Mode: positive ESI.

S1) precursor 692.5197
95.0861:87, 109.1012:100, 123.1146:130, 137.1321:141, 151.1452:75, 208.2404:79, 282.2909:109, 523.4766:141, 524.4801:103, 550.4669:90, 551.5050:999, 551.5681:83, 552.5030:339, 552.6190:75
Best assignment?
[M+H]+ of PE 32:0, C37H74NO8P (rule-based lipid annotation). Eluted at 861 s.
Peak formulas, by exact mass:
  551.5050 C35H67O4+ (loss of C2H8NO4P)
  524.4801 C36H62NO+ (loss of CH13O7P)
  523.4766 C33H63O4+ (loss of C4H12NO4P)
  137.1321 C10H17+
  109.1012 C8H13+
  95.0861 C7H11+

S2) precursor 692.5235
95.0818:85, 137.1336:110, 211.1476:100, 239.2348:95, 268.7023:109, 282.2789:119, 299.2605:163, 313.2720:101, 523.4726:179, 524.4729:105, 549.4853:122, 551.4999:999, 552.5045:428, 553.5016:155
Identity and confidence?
PE 32:0, C37H74NO8P, [M+H]+; phosphatidylethanolamine by its class-specific fragments. Eluted at 863 s.
Peak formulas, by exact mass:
  551.4999 C35H67O4+ (loss of C2H8NO4P)
  523.4726 C33H63O4+ (loss of C4H12NO4P)
  313.2720 C19H37O3+
  299.2605 C18H35O3+
  282.2789 C18H36NO+
  239.2348 C16H31O+
  137.1336 C10H17+

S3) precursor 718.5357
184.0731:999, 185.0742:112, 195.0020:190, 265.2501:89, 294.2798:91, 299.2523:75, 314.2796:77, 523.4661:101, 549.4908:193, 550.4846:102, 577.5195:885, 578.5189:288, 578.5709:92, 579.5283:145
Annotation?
Ion formula C39H77NO8P+; adduct and structure open. Likely class: Glycerophospholipids. Estimated probability 0.97. Eluted at 868 s.
Peak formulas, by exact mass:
  577.5195 C37H69O4+ (loss of C2H8NO4P)
  550.4846 C34H64NO4+ (loss of C5H13O4P)
  549.4908 C35H65O4+ (loss of C4H12NO4P)
  294.2798 C19H36NO+
  265.2501 C18H33O+
  184.0731 C5H15NO4P+

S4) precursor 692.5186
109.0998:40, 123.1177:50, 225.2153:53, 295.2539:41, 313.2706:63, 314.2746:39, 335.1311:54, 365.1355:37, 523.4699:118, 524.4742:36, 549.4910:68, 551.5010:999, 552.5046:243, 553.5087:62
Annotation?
Fragments are those of a phosphatidylethanolamine. Mass fits PE 32:0, C37H74NO8P, as [M+H]+. Eluted at 872 s.
Peak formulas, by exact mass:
  551.5010 C35H67O4+ (loss of C2H8NO4P)
  549.4910 C35H65O4+ (loss of C2H10NO4P)
  313.2706 C19H37O3+
  123.1177 C9H15+
  109.0998 C8H13+

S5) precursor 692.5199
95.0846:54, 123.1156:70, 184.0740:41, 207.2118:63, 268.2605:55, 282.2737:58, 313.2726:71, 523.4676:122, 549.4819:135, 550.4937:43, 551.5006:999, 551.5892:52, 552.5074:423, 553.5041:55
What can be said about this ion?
Lipid: PE 32:0 (C37H74NO8P, [M+H]+). Eluted at 874 s.
Peak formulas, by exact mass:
  551.5006 C35H67O4+ (loss of C2H8NO4P)
  550.4937 C31H69NO4P+ (loss of C6H6O4)
  313.2726 C19H37O3+
  268.2605 C17H34NO+
  207.2118 C15H27+
  123.1156 C9H15+
  95.0846 C7H11+

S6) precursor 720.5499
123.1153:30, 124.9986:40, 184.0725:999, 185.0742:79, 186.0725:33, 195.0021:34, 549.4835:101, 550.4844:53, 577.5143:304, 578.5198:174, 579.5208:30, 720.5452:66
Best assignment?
PC 31:0, C39H78NO8P, [M+H]+; phosphatidylcholine by its class-specific fragments. Eluted at 887 s.
Peak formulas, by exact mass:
  550.4844 C34H64NO4+ (loss of C5H15O4P)
  549.4835 C35H65O4+ (loss of C4H14NO4P)
  184.0725 C5H15NO4P+

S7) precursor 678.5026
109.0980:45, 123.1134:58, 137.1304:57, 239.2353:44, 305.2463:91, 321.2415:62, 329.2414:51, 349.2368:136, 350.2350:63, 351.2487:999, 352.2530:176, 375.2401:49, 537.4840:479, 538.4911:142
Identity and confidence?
PE 31:0, C36H72NO8P, [M+H]+; phosphatidylethanolamine by its class-specific fragments. Sum composition; the individual chains are not resolved. Eluted at 887 s.
Peak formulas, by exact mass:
  350.2350 C20H32NO4+
  349.2368 C21H33O4+
  321.2415 C20H33O3+
  305.2463 C20H33O2+
  239.2353 C16H31O+

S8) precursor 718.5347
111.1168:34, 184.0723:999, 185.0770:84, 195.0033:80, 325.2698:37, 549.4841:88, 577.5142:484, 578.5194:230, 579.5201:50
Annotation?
Ion formula C39H77NO8P+; adduct and structure open. Likely class: Glycerophospholipids. Estimated probability 1.00. Eluted at 893 s.
Peak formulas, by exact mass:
  195.0033 C5H8O6P+
  184.0723 C5H15NO4P+

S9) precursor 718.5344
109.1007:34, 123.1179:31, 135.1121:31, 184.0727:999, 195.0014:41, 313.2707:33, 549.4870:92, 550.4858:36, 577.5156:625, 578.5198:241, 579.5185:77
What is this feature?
Ion formula C39H77NO8P+; adduct and structure open. Likely class: Glycerophospholipids. Estimated probability 1.00. Eluted at 895 s.
Peak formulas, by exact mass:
  577.5156 C37H69O4+ (loss of C2H8NO4P)
  549.4870 C35H65O4+ (loss of C4H12NO4P)
  184.0727 C5H15NO4P+

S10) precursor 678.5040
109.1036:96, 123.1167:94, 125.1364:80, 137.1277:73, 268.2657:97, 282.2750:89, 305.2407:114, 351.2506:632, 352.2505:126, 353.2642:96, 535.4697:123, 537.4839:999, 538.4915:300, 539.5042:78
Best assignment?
Lipid: PE 31:0 (C36H72NO8P, [M+H]+). Eluted at 895 s.
Peak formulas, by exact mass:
  539.5042 C34H67O4+ (loss of C2H6NO4P)
  352.2505 C20H34NO4+
  351.2506 C21H35O4+
  268.2657 C17H34NO+
  123.1167 C9H15+

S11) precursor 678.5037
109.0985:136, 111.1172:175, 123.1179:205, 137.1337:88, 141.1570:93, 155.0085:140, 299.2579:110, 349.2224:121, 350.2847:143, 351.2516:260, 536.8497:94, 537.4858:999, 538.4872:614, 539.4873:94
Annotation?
PE 31:0, C36H72NO8P, [M+H]+; phosphatidylethanolamine by its class-specific fragments. Sum composition; the individual chains are not resolved. Eluted at 897 s.
Peak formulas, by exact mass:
  537.4858 C34H65O4+ (loss of C2H8NO4P)
  351.2516 C21H35O4+
  299.2579 C18H35O3+
  137.1337 C10H17+
  123.1179 C9H15+
  111.1172 C8H15+

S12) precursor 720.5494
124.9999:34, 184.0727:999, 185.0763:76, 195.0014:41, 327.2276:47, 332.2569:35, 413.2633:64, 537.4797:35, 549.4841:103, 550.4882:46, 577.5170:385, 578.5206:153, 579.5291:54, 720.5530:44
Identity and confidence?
Ion formula C39H79NO8P+; adduct and structure open. Likely class: Glycerophospholipids. Estimated probability 1.00. Eluted at 903 s.
Peak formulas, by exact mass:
  720.5530 precursor
  549.4841 C35H65O4+ (loss of C4H14NO4P)
  413.2633 C19H42O7P+
  184.0727 C5H15NO4P+

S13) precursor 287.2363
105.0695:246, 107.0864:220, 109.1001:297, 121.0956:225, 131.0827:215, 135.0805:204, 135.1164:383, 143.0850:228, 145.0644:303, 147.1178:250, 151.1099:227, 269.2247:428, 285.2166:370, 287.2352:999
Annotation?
Ion formula C20H31O+; adduct and structure open. Estimated probability 1.00. Eluted at 904 s.
Peak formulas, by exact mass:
  287.2352 precursor
  269.2247 C20H29+ (loss of H2O)
  147.1178 C11H15+ (loss of C9H16O)
  145.0644 C10H9O+ (loss of C10H22)
  143.0850 C11H11+ (loss of C9H20O)
  135.1164 C10H15+ (loss of C10H16O)
  135.0805 C9H11O+ (loss of C11H20)
  109.1001 C8H13+ (loss of C12H18O)
  107.0864 C8H11+ (loss of C12H20O)
  105.0695 C8H9+ (loss of C12H22O)

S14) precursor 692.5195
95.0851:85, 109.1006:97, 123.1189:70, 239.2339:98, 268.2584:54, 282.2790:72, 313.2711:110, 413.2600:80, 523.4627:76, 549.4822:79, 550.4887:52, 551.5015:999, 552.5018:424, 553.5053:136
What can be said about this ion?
PE 32:0, C37H74NO8P, [M+H]+; phosphatidylethanolamine by its class-specific fragments. Eluted at 904 s.
Peak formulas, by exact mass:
  552.5018 C34H66NO4+ (loss of C3H9O4P)
  551.5015 C35H67O4+ (loss of C2H8NO4P)
  313.2711 C19H37O3+
  282.2790 C18H36NO+
  109.1006 C8H13+
  95.0851 C7H11+

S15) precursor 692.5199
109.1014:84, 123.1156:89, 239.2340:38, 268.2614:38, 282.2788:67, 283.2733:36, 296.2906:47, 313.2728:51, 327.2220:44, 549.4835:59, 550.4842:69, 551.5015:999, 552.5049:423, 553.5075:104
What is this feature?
PE 32:0, C37H74NO8P, [M+H]+; phosphatidylethanolamine by its class-specific fragments. Only the total of carbons and double bonds is known. Eluted at 905 s.
Peak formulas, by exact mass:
  551.5015 C35H67O4+ (loss of C2H8NO4P)
  550.4842 C34H64NO4+ (loss of C3H11O4P)
  313.2728 C19H37O3+
  282.2788 C18H36NO+
  123.1156 C9H15+
  109.1014 C8H13+

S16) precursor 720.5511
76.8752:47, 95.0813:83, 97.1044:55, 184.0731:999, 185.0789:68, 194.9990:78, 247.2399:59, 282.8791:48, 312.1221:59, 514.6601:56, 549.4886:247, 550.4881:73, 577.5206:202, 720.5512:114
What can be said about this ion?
phosphatidylcholine; PC 31:0; C39H78NO8P; [M+H]+. Sum composition; the individual chains are not resolved. Eluted at 936 s.
Peak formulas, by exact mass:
  720.5512 precursor
  577.5206 C37H69O4+ (loss of C2H10NO4P)
  549.4886 C35H65O4+ (loss of C4H14NO4P)
  247.2399 C18H31+
  184.0731 C5H15NO4P+

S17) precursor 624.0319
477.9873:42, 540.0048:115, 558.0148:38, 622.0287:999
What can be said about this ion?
Unknown. Eluted at 996 s.

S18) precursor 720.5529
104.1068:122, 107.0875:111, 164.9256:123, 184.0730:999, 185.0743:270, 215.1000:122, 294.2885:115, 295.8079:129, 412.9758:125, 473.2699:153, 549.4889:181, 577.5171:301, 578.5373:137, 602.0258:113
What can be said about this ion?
Lipid: PC 31:0 (C39H78NO8P, [M+H]+). Eluted at 1091 s.
Peak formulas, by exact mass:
  549.4889 C35H65O4+ (loss of C4H14NO4P)
  184.0730 C5H15NO4P+
  104.1068 C5H14NO+

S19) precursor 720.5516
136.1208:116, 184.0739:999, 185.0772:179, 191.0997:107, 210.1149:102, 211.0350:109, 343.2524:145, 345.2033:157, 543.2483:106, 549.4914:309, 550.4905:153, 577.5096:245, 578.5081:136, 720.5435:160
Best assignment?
[M+H]+ of PC 31:0, C39H78NO8P (rule-based lipid annotation). Eluted at 1095 s.
Peak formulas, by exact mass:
  550.4905 C31H69NO4P+ (loss of C8H10O4)
  549.4914 C35H65O4+ (loss of C4H14NO4P)
  211.0350 C6H12O6P+
  210.1149 C11H16NO3+

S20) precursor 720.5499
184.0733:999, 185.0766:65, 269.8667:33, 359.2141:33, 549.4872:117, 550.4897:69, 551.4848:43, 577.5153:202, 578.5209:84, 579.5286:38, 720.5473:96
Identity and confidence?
[M+H]+ of PC 31:0, C39H78NO8P (rule-based lipid annotation). Eluted at 1108 s.
Peak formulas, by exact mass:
  720.5473 precursor
  549.4872 C35H65O4+ (loss of C4H14NO4P)
  184.0733 C5H15NO4P+

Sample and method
Mass spectrometer: maXis
Study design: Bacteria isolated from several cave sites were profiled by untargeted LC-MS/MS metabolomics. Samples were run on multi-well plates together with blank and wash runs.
Run type: blank
Dataset: Cave Bacteria Metabolic Profiling
Tags: Cave Bacteria
Repository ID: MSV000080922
